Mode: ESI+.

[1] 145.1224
53.0385 4
55.0541 100 C4H7+
62.9288 81
73.0646 22 C4H9O+
78.9968 4
103.9554 11
121.9661 6
122.0189 2
Call: The ion is C8H17O2+. Confidence 0.94. Retention time: 593 s.

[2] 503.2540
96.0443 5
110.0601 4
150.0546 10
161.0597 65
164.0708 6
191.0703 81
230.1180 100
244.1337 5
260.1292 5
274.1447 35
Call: No annotation. Retention time: 595 s.

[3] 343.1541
121.0650 4
135.0439 4 C8H7O2+
147.0803 7 C10H11O+
151.0752 20 C9H11O2+
161.0592 6 C10H9O2+
181.0860 100 C10H13O3+
195.0654 9 C10H11O4+
240.2329 12
292.3290 3
Call: The ion is C20H23O5+. Confidence 0.99. Retention time: 595 s.

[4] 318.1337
103.0543 15 C8H7+
104.0695 5 C4H10NO2+
131.0491 100 C9H7O+
162.0676 8
190.0628 26 C11H10O3+•
191.0699 12 C11H11O3+
193.0855 20 C11H13O3+
206.0584 13
221.0813 58 C12H13O4+
221.1024 8
Call: The ion is C17H20NO5+. Class: Cinnamic acids and derivatives. Confidence 1.00. Retention time: 601 s.

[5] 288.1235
147.0442 17 C9H7O2+
162.0676 30 C10H10O2+•
163.0755 12 C10H11O2+
178.0627 27 C10H10O3+•
190.0625 100 C11H10O3+•
191.0340 22 C10H7O4+
191.0703 32 C11H11O3+
193.0861 70 C11H13O3+
206.0576 29 C11H10O4+•
221.0812 73 C12H13O4+
Call: The ion is C16H18NO4+. Class: Cinnamic acids and derivatives. Confidence 0.99. Retention time: 602 s.

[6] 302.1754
57.0697 5 C4H9+
81.0696 5 C6H9+
103.0539 31 C8H7+
131.0489 100 C9H7O+
135.0439 13 C8H7O2+
161.0597 19 C10H9O2+
Call: The ion is C18H24NO3+. Class: Benzodioxoles. Confidence 1.00. Retention time: 603 s.

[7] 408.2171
69.0332 11 C4H5O+
70.0648 5 C4H8N+
96.0441 7 C5H6NO+
121.0645 4
138.0912 100 C8H12NO+
151.0755 5 C9H11O2+
161.0596 34 C10H9O2+
173.0963 2
179.1068 10 C11H15O2+
230.1175 2
Call: Ion formula probably C25H30NO4+. Confidence 0.54. Retention time: 606 s.

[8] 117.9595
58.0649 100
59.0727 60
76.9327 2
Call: Unknown. Retention time: 606 s.

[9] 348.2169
70.0648 13 C4H8N+
72.0805 70 C4H10N+
84.0806 7 C5H10N+
97.9956 3
98.0598 54 C5H8NO+
135.0439 100 C8H7O2+
161.0595 8 C10H9O2+
194.0034 3
208.8847 4
330.2056 5 C20H28NO3+
Call: Likely formula C20H29NO4 ([M+H]+, ion C20H30NO4+). Class: Benzodioxoles. Confidence 0.99. Retention time: 607 s.

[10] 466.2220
98.0599 11 C5H8NO+
151.0752 100 C9H11O2+
166.0864 2
189.0910 11 C12H13O2+
203.1066 7 C13H15O2+
231.1016 13 C14H15O3+
287.1280 6 C17H19O4+
296.1407 3
327.1587 7 C20H23O4+
369.1693 2
Call: Ion formula probably C27H32NO6+. Confidence 0.58. Retention time: 611 s.

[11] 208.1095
91.0542 14 C7H7+ benzyl/tropylium
105.0698 36 C8H9+
107.0491 18 C7H7O+
124.0519 13 C7H8O2+•
133.0648 31 C9H9O+
137.0598 100 C8H9O2+
150.0676 28 C9H10O2+•
162.0675 18 C10H10O2+•
165.0910 97 C10H13O2+
193.0860 27 C11H13O3+
Call: [M]+ of alpha-Asarone (C12H16O3); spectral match. CC=Cc1cc(OC)c(OC)cc1OC. (Benzenoids / Phenol ethers). Retention time: 619 s.

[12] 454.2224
89.0594 7
133.0647 7 C9H9O+
133.0854 4
161.0596 100 C10H9O2+
165.0911 7 C10H13O2+
168.0782 10
193.0859 50 C11H13O3+
210.0884 8
225.1125 34 C12H17O4+
276.1599 4
Call: The ion is C26H32NO6+. Confidence 0.94. Retention time: 621 s.

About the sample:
Source: Piper
Acquired on: Orbitrap ID-X
Preparation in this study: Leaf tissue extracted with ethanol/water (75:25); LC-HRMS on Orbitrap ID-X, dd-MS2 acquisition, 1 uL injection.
This injection: extract: ethanol/water 75:25; material: leaf; method: LC-HRMS Orbitrap ID-X, dd-MS2, 1 uL injection
Study: Piper Plants LC-HRMS Screening
Accession: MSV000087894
